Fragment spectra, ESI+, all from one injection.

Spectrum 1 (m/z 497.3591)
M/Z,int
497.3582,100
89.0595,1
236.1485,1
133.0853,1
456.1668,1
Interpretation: The ion is C30H50NaO4+. This ion alone may not settle the call. It comes off at 8.0 min.

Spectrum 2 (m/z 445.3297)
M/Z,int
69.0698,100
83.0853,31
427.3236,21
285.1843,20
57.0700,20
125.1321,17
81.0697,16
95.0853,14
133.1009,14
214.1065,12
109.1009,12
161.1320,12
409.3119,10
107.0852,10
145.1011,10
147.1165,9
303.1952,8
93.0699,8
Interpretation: Peaks explained: 285.1843 C19H25O2+, 83.0853 C6H11+, 69.0698 C5H9+, 57.0700 C4H9+. Level 3: related to the [M+H]+ ion of Ergosterol peroxide, CC(C)C(C)C=CC(C)C1CCC2C1(C)CCC1C23C=CC2(CC(O)CCC12C)OO3, with +O (+15.9949 Da). Likely C28H44O4, observed as [M+H]+. Treat the relationship as a lead only. It comes off at 7.9 min.

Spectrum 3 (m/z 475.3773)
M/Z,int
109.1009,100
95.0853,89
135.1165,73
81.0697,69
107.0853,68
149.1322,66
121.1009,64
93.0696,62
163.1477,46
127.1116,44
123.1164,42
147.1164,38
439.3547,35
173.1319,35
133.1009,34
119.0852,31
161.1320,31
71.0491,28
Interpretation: Assigned ions: 135.1165 C10H15+, 109.1009 C8H13+, 95.0853 C7H11+. Level 3: related to the [M+H-H2O]+ ion of Panaxatriol, CC1(C)CCCC(C)(C2CCC3(C)C2C(O)CC2C4(C)CCC(O)C(C)(C)C4C(O)CC23C)O1, with +O (+15.9949 Da). Ion formula C30H51O4+. Likely change: an extra oxygen (hydroxylated or oxidized form). The link is tentative. It comes off at 7.9 min.

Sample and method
Sample origin: Alternaria
Acquired on: Q Exactive
Preparation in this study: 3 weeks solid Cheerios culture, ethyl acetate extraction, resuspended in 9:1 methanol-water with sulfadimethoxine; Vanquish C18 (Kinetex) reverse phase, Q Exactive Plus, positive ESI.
Sample metadata: extract: ethyl acetate; time: 3 weeks; method: C18 reverse phase, positive ESI, Q Exactive; material: fungal culture extract
Study: Chemical and Genetic Fungal Diversity
